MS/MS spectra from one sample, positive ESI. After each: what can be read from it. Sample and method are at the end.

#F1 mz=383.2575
{69.070, 4}[C5H9+] {80.948, 4} {107.085, 4}[C8H11+] {129.166, 2} {144.103, 3} {323.239, 3}[C23H31O+ (C2H4O2 lost)] {337.253, 18}[C24H33O+ (CH2O2 lost)] {365.250, 27}[C25H33O2+ (H2O lost)] {383.257, 100}[precursor]
-> The ion is C25H35O3+. Estimated probability 1.00. tR 5.0 min.

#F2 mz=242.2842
{57.070, 34}[C4H9+] {69.070, 3}[C5H9+] {71.086, 22}[C5H11+] {81.070, 4} {85.101, 16}[C6H13+] {89.116, 3} {95.086, 4} {102.091, 21} {120.021, 3} {123.116, 4} {173.119, 3} {242.285, 100}[precursor]
-> The ion is C16H36N+. Class: Organonitrogen compounds. Estimated probability 1.00. tR 5.2 min.

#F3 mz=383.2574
{81.070, 5}[C6H9+] {83.086, 3}[C6H11+] {95.086, 9}[C7H11+] {97.102, 3}[C7H13+] {109.102, 5}[C8H13+] {119.086, 4}[C9H11+] {123.117, 4}[C9H15+] {133.102, 13}[C10H13+] {145.102, 3}[C11H13+] {147.117, 4}[C11H15+] {171.118, 3}[C13H15+] {173.132, 3}[C13H17+] {183.118, 3}[C14H15+] {185.132, 3}[C14H17+] {199.113, 3}[C14H15O+] {201.165, 11}[C15H21+] {263.178, 3}[C20H23+] {295.205, 4}[C21H27O+ (C4H8O2 lost)] {319.242, 5}[C24H31+ (CH2O2 + H2O lost)] {337.217, 6}[C23H29O2+ (C2H6O lost)] {337.252, 49}[C24H33O+ (CH2O2 lost)] {338.256, 3} {343.167, 28} {347.238, 4}[C25H31O+ (2 H2O lost)] {364.231, 3} {365.210, 3} {365.249, 29}[C25H33O2+ (H2O lost)] {383.258, 100}[precursor]
-> The ion is C25H35O3+. Estimated probability 0.91. tR 4.8 min.

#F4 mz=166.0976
{59.061, 3} {83.061, 9}[C4H7N2+ (C4H5NO lost)] {84.045, 6}[C4H6NO+ (C4H6N2 lost)] {84.960, 11} {102.970, 2} {107.060, 2} {123.092, 3} {124.087, 100}[C6H10N3+ (C2H2O lost)] {125.071, 10}[C6H9N2O+ (C2H3N lost)] {125.082, 9} {125.091, 3} {148.087, 9}[C8H10N3+ (H2O lost)] {149.072, 5}[C8H9N2O+ (NH3 lost)] {166.098, 47}[precursor]
-> C8H12N3O+; most likely C8H11N3O as [M+H]+. No structure assigned. Estimated probability 0.88. tR 5.5 min.
Chance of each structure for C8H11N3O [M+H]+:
N-(2,5-dimethylpyrimidin-4-yl)acetamide, CC(=O)Nc1nc(C)ncc1C (in silico) (9%)
CC(=O)Nc1cnc(C)nc1C (in silico) (4%)
CC(=O)Nc1nc(C)cnc1C (in silico) (4%)
other (83%)

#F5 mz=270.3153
{57.070, 27}[C4H9+] {58.074, 1} {60.045, 1} {69.070, 1}[C5H9+] {71.086, 25}[C5H11+] {85.101, 15}[C6H13+] {123.117, 1} {270.316, 100}[precursor]
-> The ion is C18H40N+. Class: Organonitrogen compounds. Estimated probability 1.00. tR 5.1 min.

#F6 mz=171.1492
{55.055, 4}[C4H7+] {59.061, 4}[C2H7N2+] {72.045, 52}[C3H6NO+ (C6H13N lost)] {72.081, 2} {83.086, 10}[C6H11+ (C3H8N2O lost)] {85.076, 2} {86.097, 3} {88.076, 2} {88.953, 3} {89.071, 87}[C3H9N2O+ (C6H10 lost)] {89.907, 4} {100.112, 51}[C6H14N+ (C3H5NO lost)] {111.056, 3} {111.092, 3} {130.061, 48} {146.175, 2} {147.945, 10} {148.944, 4} {148.976, 2} {171.149, 100}[precursor]
-> C9H19N2O+; most likely C9H18N2O as [M+H]+. No structure assigned. Estimated probability 0.92. tR 5.3 min.

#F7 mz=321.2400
{55.055, 8}[C4H7+] {57.071, 7}[C4H9+] {61.024, 5} {62.979, 5} {79.078, 5} {81.070, 13}[C6H9+] {82.915, 6} {89.060, 6} {95.086, 13}[C7H11+] {107.085, 10}[C8H11+] {109.101, 11}[C8H13+] {121.065, 6}[C8H9O+] {121.101, 7}[C9H13+] {123.117, 13}[C9H15+] {131.954, 6} {133.101, 10}[C10H13+] {135.117, 9}[C10H15+] {149.133, 9}[C11H17+] {161.096, 9} {163.148, 9}[C12H19+] {165.825, 6} {193.141, 7} {257.226, 9} {275.237, 31} {285.221, 8} {303.174, 28} {303.231, 33}[C18H32NaO2+ (H2O lost)] {321.236, 100}
-> The ion is C18H34NaO3+. This ion alone may not settle the call. Estimated probability 0.93. tR 4.9 min.

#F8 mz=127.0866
{58.066, 11}[C3H8N+ (C3H3NO lost)] {59.061, 60}[C2H7N2+ (C4H4O lost)] {60.045, 4}[C2H6NO+ (C4H5N lost)] {67.055, 3}[C5H7+ (CH4N2O lost)] {68.050, 18}[C4H6N+ (C2H5NO lost)] {69.034, 25}[C4H5O+ (C2H6N2 lost)] {69.053, 3} {69.070, 4}[C5H9+ (CH2N2O lost)] {70.065, 3}[C4H8N+ (C2H3NO lost)] {81.034, 4}[C5H5O+ (CH6N2 lost)] {81.070, 3} {82.065, 11}[C5H8N+ (CH3NO lost)] {83.086, 3} {84.044, 3}[C4H6NO+ (C2H5N lost)] {84.081, 5}[C5H10N+ (HNCO lost)] {84.960, 4} {85.040, 57}[C3H5N2O+ (C3H6 lost)] {85.076, 52}[C4H9N2+ (C2H2O lost)] {86.036, 3} {86.060, 12}[C4H8NO+ (C2H3N lost)] {86.097, 4} {99.092, 18}[C5H11N2+ (CO lost)] {109.029, 20} {109.076, 5}[C6H9N2+ (H2O lost)] {109.101, 9} {110.060, 14}[C6H8NO+ (NH3 lost)] {110.096, 3} {127.087, 100}[precursor]
-> The ion is C6H11N2O+. Estimated probability 1.00. tR 5.6 min.

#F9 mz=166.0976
{59.061, 4} {83.061, 11}[C4H7N2+ (C4H5NO lost)] {84.045, 5}[C4H6NO+ (C4H6N2 lost)] {84.960, 21} {102.970, 4} {107.060, 2} {123.092, 2} {124.087, 100}[C6H10N3+ (C2H2O lost)] {125.071, 9}[C6H9N2O+ (C2H3N lost)] {125.082, 9} {125.091, 3} {142.967, 3} {148.087, 9}[C8H10N3+ (H2O lost)] {149.071, 4}[C8H9N2O+ (NH3 lost)] {166.098, 43}[precursor]
-> C8H12N3O+; most likely C8H11N3O as [M+H]+. No structure assigned. Estimated probability 0.96. tR 5.3 min.

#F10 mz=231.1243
{56.030, 2} {75.923, 2} {107.060, 8}[C6H7N2+] {148.087, 12}[C8H10N3+ (C4H5NO lost)] {149.072, 14}[C8H9N2O+ (C4H6N2 lost)] {150.066, 3}[C7H8N3O+ (C5H7N lost)] {189.114, 16}[C10H13N4+ (C2H2O lost)] {190.097, 12}[C10H12N3O+ (C2H3N lost)] {190.116, 3} {217.101, 3} {231.124, 100}[precursor]
-> The ion is C12H15N4O+. Estimated probability 1.00. tR 5.3 min.

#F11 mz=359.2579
{81.070, 4}[C6H9+] {83.086, 3}[C6H11+] {95.085, 12}[C7H11+] {105.070, 3}[C8H9+] {107.086, 2} {109.101, 9}[C8H13+] {119.085, 5}[C9H11+] {121.101, 4}[C9H13+] {123.117, 5}[C9H15+] {133.101, 3}[C10H13+] {135.117, 2}[C10H15+] {145.101, 3}[C11H13+] {147.116, 3} {159.117, 2} {161.133, 4}[C12H17+] {175.112, 2}[C12H15O+] {191.143, 2} {217.122, 2}[C14H17O2+] {285.257, 3}[C21H33+ (C2H2O3 lost)] {295.242, 4}[C22H31+ (CH2O2 + H2O lost)] {299.237, 9}[C21H31O+ (C2H4O2 lost)] {313.216, 3}[C21H29O2+ (C2H6O lost)] {313.252, 49}[C22H33O+ (CH2O2 lost)] {314.255, 3} {323.235, 3} {328.169, 3} {341.248, 58}[C23H33O2+ (H2O lost)] {359.257, 100}[precursor]
-> The ion is C23H35O3+. Estimated probability 0.99. tR 4.8 min.

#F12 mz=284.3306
{57.070, 4}[C4H9+] {60.081, 4}[C3H10N+] {73.029, 1} {81.070, 1} {111.117, 1}[C8H15+] {119.875, 1} {134.841, 1} {142.918, 1} {175.194, 1} {242.284, 2}[C16H36N+ (C3H6 lost)] {270.127, 1} {284.331, 100}[precursor]
-> The ion is C19H42N+. Class: Organonitrogen compounds. Estimated probability 1.00. tR 5.3 min.

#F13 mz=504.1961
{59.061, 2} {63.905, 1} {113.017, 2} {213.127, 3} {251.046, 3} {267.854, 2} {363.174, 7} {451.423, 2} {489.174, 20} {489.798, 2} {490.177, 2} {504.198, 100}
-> No annotation. tR 5.5 min.

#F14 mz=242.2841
{57.070, 26}[C4H9+] {71.086, 20}[C5H11+] {81.905, 3} {85.102, 9}[C6H13+] {97.024, 4} {102.092, 5} {123.117, 6} {159.969, 4} {184.890, 4} {227.210, 4} {242.285, 100}[precursor]
-> The ion is C16H36N+. Class: Organonitrogen compounds. Estimated probability 1.00. tR 5.4 min.

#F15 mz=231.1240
{62.048, 2} {107.061, 8}[C6H7N2+] {124.087, 2}[C6H10N3+] {147.091, 2}[C9H11N2+ (C3H4N2O lost)] {148.087, 19}[C8H10N3+ (C4H5NO lost)] {149.071, 18}[C8H9N2O+ (C4H6N2 lost)] {150.066, 9}[C7H8N3O+ (C5H7N lost)] {189.114, 18}[C10H13N4+ (C2H2O lost)] {190.098, 12}[C10H12N3O+ (C2H3N lost)] {190.114, 2} {213.113, 2}[C12H13N4+ (H2O lost)] {215.768, 2} {231.124, 100}[precursor]
-> The ion is C12H15N4O+. Estimated probability 1.00. tR 5.6 min.

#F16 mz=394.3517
{57.070, 11}[C4H9+] {59.050, 42}[C3H7O+] {69.070, 7}[C5H9+] {71.086, 7}[C5H11+] {73.029, 11}[C3H5O2+] {81.070, 7}[C6H9+] {89.060, 91} {95.085, 8}[C7H11+] {103.075, 97}[C5H11O2+] {130.893, 6} {133.086, 50} {147.102, 9}[C7H15O3+] {169.101, 7} {195.122, 13}[C8H19O5+] {209.139, 100}[C9H21O5+] {282.187, 9} {331.240, 8} {375.984, 6} {394.351, 77}[precursor]
-> C21H48NO5+; most likely C21H44O5 as [M+NH4]+. No structure assigned. Class: Organooxygen compounds. Estimated probability 0.91. tR 5.4 min.

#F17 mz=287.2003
{57.070, 3} {69.070, 15}[C5H9+] {81.070, 2} {83.085, 3} {95.086, 8}[C7H11+] {145.101, 2} {173.096, 24}[C12H13O+] {177.091, 8}[C11H13O2+] {180.081, 2} {187.111, 6}[C13H15O+] {191.107, 100}[C12H15O2+ (C7H12 lost)] {192.110, 8} {199.111, 4}[C14H15O+ (C5H12O lost)] {201.127, 43}[C14H17O+ (C5H10O lost)] {202.130, 2} {209.133, 11}[C16H17+ (C3H10O2 lost)] {213.127, 17}[C15H17O+ (C4H10O lost)] {231.138, 8}[C15H19O2+ (C4H8 lost)] {241.194, 3} {244.169, 5} {251.178, 5}[C19H23+ (2 H2O lost)] {269.190, 48}[C19H25O+ (H2O lost)] {270.192, 7} {272.118, 2} {287.199, 21}[precursor]
-> The ion is C19H27O2+. Estimated probability 1.00. tR 4.8 min.

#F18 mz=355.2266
{69.070, 2} {83.086, 2} {95.086, 5}[C7H11+] {109.101, 2} {200.126, 2} {227.141, 2} {237.127, 2} {239.143, 5}[C17H19O+] {253.122, 11}[C17H17O2+] {253.159, 7}[C18H21O+] {255.138, 7}[C17H19O2+] {255.174, 5}[C18H23O+] {257.154, 2} {267.174, 2} {281.154, 6}[C19H21O2+ (C4H10O lost)] {295.204, 12} {308.901, 11} {309.184, 18}[C21H25O2+ (C2H6O lost)] {309.221, 11}[C22H29O+ (CH2O2 lost)] {327.233, 8}[C22H31O2+ (CO lost)] {337.216, 88}[C23H29O2+ (H2O lost)] {338.219, 13} {355.227, 100}[precursor]
-> The ion is C23H31O3+. Estimated probability 1.00. tR 5.0 min.

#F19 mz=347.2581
{81.070, 5}[C6H9+] {95.086, 5}[C7H11+] {109.101, 4}[C8H13+] {121.102, 2}[C9H13+] {123.117, 3}[C9H15+] {149.133, 2}[C11H17+] {177.128, 3} {283.242, 5}[C21H31+ (CH2O2 + H2O lost)] {301.252, 23}[C21H33O+ (CH2O2 lost)] {311.238, 5}[C22H31O+ (2 H2O lost)] {329.247, 100}[C22H33O2+ (H2O lost)] {330.251, 12} {347.257, 36}[precursor]
-> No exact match. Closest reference: 12-Ketolithocholic acid, CC(CCC(=O)O)C1CCC2C3CCC4CC(O)CCC4(C)C3CC(=O)C12C ([M+H-H2O]+ 373.2737), shifted by -26.0157 (-C2H2). Ion formula C22H35O3+. The scaffold is a hypothesis. tR 4.8 min.

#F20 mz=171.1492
{55.055, 4}[C4H7+] {69.070, 2} {71.050, 2} {72.045, 43}[C3H6NO+ (C6H13N lost)] {72.081, 3}[C4H10N+ (C5H9NO lost)] {79.872, 2} {83.086, 15}[C6H11+ (C3H8N2O lost)] {85.065, 2} {86.096, 2} {88.952, 7} {89.071, 71}[C3H9N2O+ (C6H10 lost)] {89.906, 2} {99.973, 2} {100.112, 49}[C6H14N+ (C3H5NO lost)] {129.934, 3} {130.061, 29} {130.966, 7} {147.945, 11} {148.944, 3} {148.977, 12} {171.149, 100}[precursor]
-> C9H19N2O+; most likely C9H18N2O as [M+H]+. No structure assigned. Estimated probability 0.91. tR 4.8 min.

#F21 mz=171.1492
{55.055, 2} {59.061, 4}[C2H7N2+] {60.045, 2} {60.993, 2} {69.070, 3} {72.045, 56}[C3H6NO+ (C6H13N lost)] {72.081, 4}[C4H10N+ (C5H9NO lost)] {83.086, 15}[C6H11+ (C3H8N2O lost)] {86.097, 3} {89.071, 78}[C3H9N2O+ (C6H10 lost)] {100.112, 71}[C6H14N+ (C3H5NO lost)] {102.023, 2} {111.092, 4}[C6H11N2+ (C3H8O lost)] {112.076, 2} {113.071, 2} {119.135, 2} {129.102, 2} {129.935, 4} {130.061, 56} {147.945, 7} {148.977, 2} {171.149, 100}[precursor]
-> C9H19N2O+; most likely C9H18N2O as [M+H]+. No structure assigned. Estimated probability 0.93. tR 5.5 min.

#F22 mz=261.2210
{57.070, 2}[C4H9+] {58.065, 2} {59.061, 2} {69.070, 1}[C5H9+] {81.070, 2}[C6H9+] {95.086, 3}[C7H11+] {105.069, 1}[C8H9+] {121.102, 1}[C9H13+] {123.081, 2}[C8H11O+] {135.117, 2}[C10H15+] {137.096, 3}[C9H13O+] {161.096, 2}[C11H13O+] {173.133, 2}[C13H17+ (C5H12O lost)] {189.164, 2}[C14H21+ (C4H8O lost)] {202.223, 2} {203.179, 2}[C15H23+ (C3H6O lost)] {243.211, 8}[C18H27+ (H2O lost)] {244.119, 2} {261.222, 100}[precursor]
-> The ion is C18H29O+. Estimated probability 0.99. tR 5.2 min.

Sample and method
Source given for the study: environmental samples
Mass spectrometer: Q Exactive
Preparation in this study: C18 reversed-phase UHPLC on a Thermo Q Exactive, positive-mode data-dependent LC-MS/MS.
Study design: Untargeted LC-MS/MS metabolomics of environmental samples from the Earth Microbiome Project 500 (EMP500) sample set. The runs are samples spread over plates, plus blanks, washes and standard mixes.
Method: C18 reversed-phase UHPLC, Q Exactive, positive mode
Study: EMP 500 Metabolomics
